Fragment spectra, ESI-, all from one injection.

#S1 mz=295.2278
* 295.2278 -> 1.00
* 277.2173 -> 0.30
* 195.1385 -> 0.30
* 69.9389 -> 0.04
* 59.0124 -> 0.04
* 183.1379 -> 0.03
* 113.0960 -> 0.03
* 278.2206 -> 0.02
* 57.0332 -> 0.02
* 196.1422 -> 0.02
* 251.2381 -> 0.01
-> Composition C18H31O3-; not identified further. Class: Fatty Acyls. Collision energy 27.5.
Peak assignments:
195.1385 C12H19O2-
277.2173 C18H29O2- (loss of H2O)
295.2278 precursor

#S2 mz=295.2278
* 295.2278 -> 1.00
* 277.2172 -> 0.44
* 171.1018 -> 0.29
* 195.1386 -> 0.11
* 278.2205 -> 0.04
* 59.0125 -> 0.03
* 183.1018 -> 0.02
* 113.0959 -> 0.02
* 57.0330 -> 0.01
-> [M-H]- of FA 18:2;O, C18H32O3; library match, given at the level the spectrum supports. Class: fatty acid. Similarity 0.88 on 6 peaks. Collision energy 27.5.
Peak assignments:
171.1018 C9H15O3-
277.2172 C18H29O2- (loss of H2O)
295.2278 precursor

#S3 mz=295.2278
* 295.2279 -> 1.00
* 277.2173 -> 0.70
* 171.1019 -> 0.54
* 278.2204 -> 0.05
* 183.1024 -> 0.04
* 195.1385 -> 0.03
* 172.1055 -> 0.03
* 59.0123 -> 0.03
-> FA 18:2;O, C18H32O3, [M-H]- (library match). Class: fatty acid. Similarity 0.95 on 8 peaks. Collision energy 27.5.
Peak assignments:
171.1019 C9H15O3-
277.2173 C18H29O2- (loss of H2O)
295.2279 precursor

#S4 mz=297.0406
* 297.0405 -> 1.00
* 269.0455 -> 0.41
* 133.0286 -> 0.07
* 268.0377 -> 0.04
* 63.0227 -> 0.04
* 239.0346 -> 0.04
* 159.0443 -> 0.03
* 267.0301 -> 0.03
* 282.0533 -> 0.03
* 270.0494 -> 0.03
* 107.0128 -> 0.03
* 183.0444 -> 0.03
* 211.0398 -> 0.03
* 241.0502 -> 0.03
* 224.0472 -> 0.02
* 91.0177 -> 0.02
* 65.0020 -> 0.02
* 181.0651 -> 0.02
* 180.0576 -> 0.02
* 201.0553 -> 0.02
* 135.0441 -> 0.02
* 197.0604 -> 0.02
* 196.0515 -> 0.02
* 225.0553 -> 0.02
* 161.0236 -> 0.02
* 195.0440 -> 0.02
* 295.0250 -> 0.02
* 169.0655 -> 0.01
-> Composition C16H9O6-; not identified further. Class: Isoflavonoids. Collision energy 27.5.
Peak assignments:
161.0236 C9H5O3-
181.0651 C13H9O-
183.0444 C12H7O2-
197.0604 C13H9O2- (loss of C3O4)
211.0398 C13H7O3- (loss of C3H2O3)
225.0553 C14H9O3- (loss of C2O3)
241.0502 C14H9O4- (loss of C2O2)
268.0377 C15H8O5-•
269.0455 C15H9O5- (loss of CO)
297.0405 precursor

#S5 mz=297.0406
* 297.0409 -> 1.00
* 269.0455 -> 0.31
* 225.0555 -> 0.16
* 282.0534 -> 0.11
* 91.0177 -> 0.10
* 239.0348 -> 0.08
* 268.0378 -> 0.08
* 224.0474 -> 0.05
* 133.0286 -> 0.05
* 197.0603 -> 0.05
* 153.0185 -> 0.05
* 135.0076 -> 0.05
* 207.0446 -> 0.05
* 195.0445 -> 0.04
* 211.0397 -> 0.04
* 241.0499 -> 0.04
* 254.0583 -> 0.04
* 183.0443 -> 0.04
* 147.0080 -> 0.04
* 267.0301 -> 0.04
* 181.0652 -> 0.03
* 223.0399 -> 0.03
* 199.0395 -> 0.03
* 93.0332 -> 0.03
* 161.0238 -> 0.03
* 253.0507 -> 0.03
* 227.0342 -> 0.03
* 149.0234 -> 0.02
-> Composition C16H9O6-; not identified further. Class: Isoflavonoids. Collision energy 27.5.
Peak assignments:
161.0238 C9H5O3-
181.0652 C13H9O-
183.0443 C12H7O2-
195.0445 C13H7O2-
197.0603 C13H9O2- (loss of C3O4)
199.0395 C12H7O3- (loss of C4H2O3)
211.0397 C13H7O3- (loss of C3H2O3)
224.0474 C14H8O3-•
225.0555 C14H9O3- (loss of C2O3)
227.0342 C13H7O4- (loss of C3H2O2)
241.0499 C14H9O4- (loss of C2O2)
253.0507 C15H9O4- (loss of CO2)
268.0378 C15H8O5-•
269.0455 C15H9O5- (loss of CO)
297.0409 precursor

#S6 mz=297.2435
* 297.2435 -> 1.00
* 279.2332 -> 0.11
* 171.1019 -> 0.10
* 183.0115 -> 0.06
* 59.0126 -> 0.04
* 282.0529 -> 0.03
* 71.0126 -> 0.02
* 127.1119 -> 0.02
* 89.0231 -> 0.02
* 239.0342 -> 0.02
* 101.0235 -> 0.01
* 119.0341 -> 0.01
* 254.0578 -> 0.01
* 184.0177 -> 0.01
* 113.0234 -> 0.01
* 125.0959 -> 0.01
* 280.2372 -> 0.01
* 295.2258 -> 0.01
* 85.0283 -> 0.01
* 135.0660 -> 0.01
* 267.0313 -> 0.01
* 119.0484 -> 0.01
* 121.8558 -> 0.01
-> C18H33O3-; most likely C18H34O3 as [M-H]-. No structure assigned. Class: Fatty Acyls. Collision energy 27.5.
Peak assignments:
101.0235 C4H5O3-
171.1019 C9H15O3-
279.2332 C18H31O2- (loss of H2O)
297.2435 precursor

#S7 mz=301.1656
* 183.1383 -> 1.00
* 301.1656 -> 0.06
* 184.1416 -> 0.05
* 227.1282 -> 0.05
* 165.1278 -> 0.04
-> C15H25O6-; most likely C15H26O6 as [M-H]-. No structure assigned. Collision energy 27.5.
Peak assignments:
183.1383 C11H19O2-
227.1282 C12H19O4- (loss of C3H6O2)
301.1656 precursor

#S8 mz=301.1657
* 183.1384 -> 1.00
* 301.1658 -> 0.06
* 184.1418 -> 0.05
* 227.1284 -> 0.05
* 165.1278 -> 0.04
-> C15H25O6-; most likely C15H26O6 as [M-H]-. No structure assigned. Collision energy 27.5.
Peak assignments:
183.1384 C11H19O2-
227.1284 C12H19O4- (loss of C3H6O2)
301.1658 precursor

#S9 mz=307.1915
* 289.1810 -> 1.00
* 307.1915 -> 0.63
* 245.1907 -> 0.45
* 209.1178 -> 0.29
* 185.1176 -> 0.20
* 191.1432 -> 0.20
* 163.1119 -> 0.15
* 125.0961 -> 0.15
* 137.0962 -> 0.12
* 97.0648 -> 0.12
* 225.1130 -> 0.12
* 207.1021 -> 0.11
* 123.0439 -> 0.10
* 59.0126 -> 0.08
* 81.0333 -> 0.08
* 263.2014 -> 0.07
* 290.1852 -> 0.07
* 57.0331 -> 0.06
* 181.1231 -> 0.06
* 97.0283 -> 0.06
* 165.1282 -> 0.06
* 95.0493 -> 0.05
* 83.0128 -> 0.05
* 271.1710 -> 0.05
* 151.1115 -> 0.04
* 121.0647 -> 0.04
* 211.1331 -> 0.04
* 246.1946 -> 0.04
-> Composition C18H27O4-; not identified further. Collision energy 27.5.
Peak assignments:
95.0493 C6H7O-
165.1282 C11H17O-
181.1231 C11H17O2-
185.1176 C10H17O3-
207.1021 C12H15O3-
209.1178 C12H17O3- (loss of C6H10O)
225.1130 C12H17O4- (loss of C6H10)
245.1907 C17H25O- (loss of CH2O3)
263.2014 C17H27O2- (loss of CO2)
271.1710 C18H23O2- (loss of 2 H2O)
289.1810 C18H25O3- (loss of H2O)
307.1915 precursor

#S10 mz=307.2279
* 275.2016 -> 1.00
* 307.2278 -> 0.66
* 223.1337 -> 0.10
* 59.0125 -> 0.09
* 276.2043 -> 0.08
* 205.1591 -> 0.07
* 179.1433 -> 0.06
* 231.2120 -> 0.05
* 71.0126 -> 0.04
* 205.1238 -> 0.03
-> C19H31O3-; most likely C19H32O3 as [M-H]-. No structure assigned. Class: Fatty Acyls. Collision energy 27.5.
Peak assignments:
179.1433 C12H19O-
205.1591 C14H21O-
223.1337 C13H19O3- (loss of C6H12)
231.2120 C17H27- (loss of C2H4O3)
275.2016 C18H27O2- (loss of CH4O)
307.2278 precursor
Ranked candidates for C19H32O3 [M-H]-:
13-methoxyoctadeca-9,11,15-trienoic acid, CCC=CCC(C=CC=CCCCCCCCC(=O)O)OC: 0.34
CCCCCC=CC(C=CCC=CCCCCC(=O)O)OC: 0.11
9-methoxyoctadeca-10,12,15-trienoic acid, CCC=CCC=CC=CC(CCCCCCCC(=O)O)OC: 0.06
not listed: 0.49

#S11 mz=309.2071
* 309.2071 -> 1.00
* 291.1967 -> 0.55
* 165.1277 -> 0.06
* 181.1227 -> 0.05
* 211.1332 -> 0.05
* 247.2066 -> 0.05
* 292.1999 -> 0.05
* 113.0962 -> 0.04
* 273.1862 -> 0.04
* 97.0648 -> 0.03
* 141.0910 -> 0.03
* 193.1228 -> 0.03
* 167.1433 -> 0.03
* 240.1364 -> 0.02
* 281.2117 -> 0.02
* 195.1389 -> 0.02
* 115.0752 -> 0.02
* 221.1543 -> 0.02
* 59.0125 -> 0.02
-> Composition C18H29O4-; not identified further. Class: Fatty Acyls. Collision energy 27.5.
Peak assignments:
165.1277 C11H17O-
167.1433 C11H19O-
181.1227 C11H17O2-
193.1228 C12H17O2-
195.1389 C12H19O2-
211.1332 C12H19O3- (loss of C6H10O)
247.2066 C17H27O- (loss of CH2O3)
273.1862 C18H25O2- (loss of 2 H2O)
281.2117 C17H29O3- (loss of CO)
291.1967 C18H27O3- (loss of H2O)
309.2071 precursor

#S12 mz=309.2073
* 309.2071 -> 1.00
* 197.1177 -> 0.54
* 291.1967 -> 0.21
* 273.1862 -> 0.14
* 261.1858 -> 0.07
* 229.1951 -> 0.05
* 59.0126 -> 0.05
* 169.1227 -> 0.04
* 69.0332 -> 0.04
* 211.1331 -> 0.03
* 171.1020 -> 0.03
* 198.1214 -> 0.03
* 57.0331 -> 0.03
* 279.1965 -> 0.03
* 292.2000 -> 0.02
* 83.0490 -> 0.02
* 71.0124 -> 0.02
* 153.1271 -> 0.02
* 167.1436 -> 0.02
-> Composition C18H29O4-; not identified further. Class: Fatty Acyls. Collision energy 27.5.
Peak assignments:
169.1227 C10H17O2-
171.1020 C9H15O3-
197.1177 C11H17O3-
211.1331 C12H19O3- (loss of C6H10O)
261.1858 C17H25O2- (loss of CH4O2)
273.1862 C18H25O2- (loss of 2 H2O)
279.1965 C17H27O3- (loss of CH2O)
291.1967 C18H27O3- (loss of H2O)
309.2071 precursor

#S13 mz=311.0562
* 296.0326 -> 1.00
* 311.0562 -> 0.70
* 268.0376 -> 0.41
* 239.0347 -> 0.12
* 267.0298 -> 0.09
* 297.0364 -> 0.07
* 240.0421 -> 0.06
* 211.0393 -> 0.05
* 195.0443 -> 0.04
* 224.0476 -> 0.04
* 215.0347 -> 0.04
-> C17H11O6-; most likely C17H12O6 as [M-H]-. No structure assigned. Collision energy 27.5.
Peak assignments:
195.0443 C13H7O2-
211.0393 C13H7O3-
215.0347 C12H7O4- (loss of C5H4O2)
268.0376 C15H8O5-•
311.0562 precursor

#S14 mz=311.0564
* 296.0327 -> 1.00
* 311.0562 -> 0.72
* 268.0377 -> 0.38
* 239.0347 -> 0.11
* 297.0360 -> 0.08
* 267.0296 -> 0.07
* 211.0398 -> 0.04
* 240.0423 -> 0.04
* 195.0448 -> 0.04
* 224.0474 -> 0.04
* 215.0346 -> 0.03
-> C17H11O6-; most likely C17H12O6 as [M-H]-. No structure assigned. Collision energy 27.5.
Peak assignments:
211.0398 C13H7O3-
268.0377 C15H8O5-•
311.0562 precursor

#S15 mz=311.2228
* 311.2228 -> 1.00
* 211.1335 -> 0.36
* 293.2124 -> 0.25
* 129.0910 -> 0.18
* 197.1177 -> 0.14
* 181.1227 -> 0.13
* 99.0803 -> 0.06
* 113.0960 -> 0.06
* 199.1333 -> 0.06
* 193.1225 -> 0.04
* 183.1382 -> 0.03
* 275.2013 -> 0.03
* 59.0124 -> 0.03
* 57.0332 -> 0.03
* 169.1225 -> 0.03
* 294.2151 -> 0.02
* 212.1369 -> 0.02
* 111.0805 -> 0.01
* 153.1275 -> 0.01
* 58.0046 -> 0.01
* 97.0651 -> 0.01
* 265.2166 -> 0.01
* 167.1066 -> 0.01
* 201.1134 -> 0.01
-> C18H31O4-; most likely C18H32O4 as [M-H]-. No structure assigned. Collision energy 27.5.
Peak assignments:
169.1225 C10H17O2-
181.1227 C11H17O2-
183.1382 C11H19O2-
193.1225 C12H17O2-
197.1177 C11H17O3-
199.1333 C11H19O3-
211.1335 C12H19O3-
275.2013 C18H27O2- (loss of 2 H2O)
293.2124 C18H29O3- (loss of H2O)
311.2228 precursor
Ranked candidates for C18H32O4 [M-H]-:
CCCCCC1OC1CC1OC1CCCCCCCC(=O)O: 0.16
not listed: 0.84

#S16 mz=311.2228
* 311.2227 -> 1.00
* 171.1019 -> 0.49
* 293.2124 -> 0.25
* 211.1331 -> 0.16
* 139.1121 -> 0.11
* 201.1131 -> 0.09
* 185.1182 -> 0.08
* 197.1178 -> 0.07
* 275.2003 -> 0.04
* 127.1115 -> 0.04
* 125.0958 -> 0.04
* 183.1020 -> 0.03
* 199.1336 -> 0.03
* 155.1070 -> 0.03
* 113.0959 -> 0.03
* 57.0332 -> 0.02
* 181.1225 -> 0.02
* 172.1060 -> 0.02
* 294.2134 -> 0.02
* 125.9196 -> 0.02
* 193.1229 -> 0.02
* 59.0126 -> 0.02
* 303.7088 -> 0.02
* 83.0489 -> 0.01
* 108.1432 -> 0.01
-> Composition C18H31O4-; not identified further. Collision energy 27.5.
Peak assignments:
139.1121 C9H15O-
155.1070 C9H15O2-
171.1019 C9H15O3-
181.1225 C11H17O2-
183.1020 C10H15O3-
185.1182 C10H17O3-
197.1178 C11H17O3-
199.1336 C11H19O3-
201.1131 C10H17O4-
293.2124 C18H29O3- (loss of H2O)
311.2227 precursor

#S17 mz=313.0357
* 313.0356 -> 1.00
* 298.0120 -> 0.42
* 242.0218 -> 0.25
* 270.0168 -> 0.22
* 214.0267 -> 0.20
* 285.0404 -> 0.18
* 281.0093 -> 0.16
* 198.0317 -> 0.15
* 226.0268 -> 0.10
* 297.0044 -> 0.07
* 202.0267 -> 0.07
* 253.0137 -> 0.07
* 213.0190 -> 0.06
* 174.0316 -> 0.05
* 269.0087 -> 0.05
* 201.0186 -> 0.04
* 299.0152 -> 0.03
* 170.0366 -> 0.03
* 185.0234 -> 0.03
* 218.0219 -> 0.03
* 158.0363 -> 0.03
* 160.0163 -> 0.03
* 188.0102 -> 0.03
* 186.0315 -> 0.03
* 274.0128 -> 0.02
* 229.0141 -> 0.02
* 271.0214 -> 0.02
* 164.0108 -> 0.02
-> Tentative: Wedelolactone (C16H10O7, [M-H]-), COc1cc(O)c2c(c1)oc(=O)c1c3cc(O)c(O)cc3oc21, or a close isomer. (Phenylpropanoids and polyketides / Isoflavonoids). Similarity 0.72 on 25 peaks. Collision energy 27.5.
Peak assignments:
174.0316 C10H6O3-•
313.0356 precursor

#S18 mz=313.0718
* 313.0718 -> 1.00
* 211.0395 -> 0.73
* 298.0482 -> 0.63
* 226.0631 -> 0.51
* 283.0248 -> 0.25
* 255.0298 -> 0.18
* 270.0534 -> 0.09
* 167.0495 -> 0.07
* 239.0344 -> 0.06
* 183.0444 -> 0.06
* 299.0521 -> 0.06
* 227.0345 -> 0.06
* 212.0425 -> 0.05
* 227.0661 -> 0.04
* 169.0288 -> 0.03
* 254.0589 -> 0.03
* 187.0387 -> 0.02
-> C17H13O6-; most likely C17H14O6 as [M-H]-. No structure assigned. Collision energy 27.5.
Peak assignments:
167.0495 C12H7O-
183.0444 C12H7O2-
211.0395 C13H7O3-
226.0631 C14H10O3-•
227.0345 C13H7O4- (loss of C4H6O2)
270.0534 C15H10O5-•
298.0482 C16H10O6-•
313.0718 precursor

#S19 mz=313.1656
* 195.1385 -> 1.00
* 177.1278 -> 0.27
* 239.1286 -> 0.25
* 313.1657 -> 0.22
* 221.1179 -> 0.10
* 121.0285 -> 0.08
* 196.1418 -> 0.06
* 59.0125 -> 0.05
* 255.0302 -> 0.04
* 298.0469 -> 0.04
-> Composition C16H25O6-; not identified further. Collision energy 27.5.
Peak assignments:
177.1278 C12H17O-
195.1385 C12H19O2-
221.1179 C13H17O3- (loss of C3H8O3)
239.1286 C13H19O4- (loss of C3H6O2)
313.1657 precursor

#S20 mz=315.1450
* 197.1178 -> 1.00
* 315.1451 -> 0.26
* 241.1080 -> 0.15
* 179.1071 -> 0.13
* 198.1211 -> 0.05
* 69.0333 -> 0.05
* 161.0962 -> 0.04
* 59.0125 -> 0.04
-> Composition C15H23O7-; not identified further. Collision energy 27.5.
Peak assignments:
179.1071 C11H15O2-
197.1178 C11H17O3-
241.1080 C12H17O5- (loss of C3H6O2)
315.1451 precursor

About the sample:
Organism listed for the study: Sesbania cannabina
MS platform: Q Exactive
Project: Reference metabolome of Sesbania cannabina, several tissues, redundant spectra removed
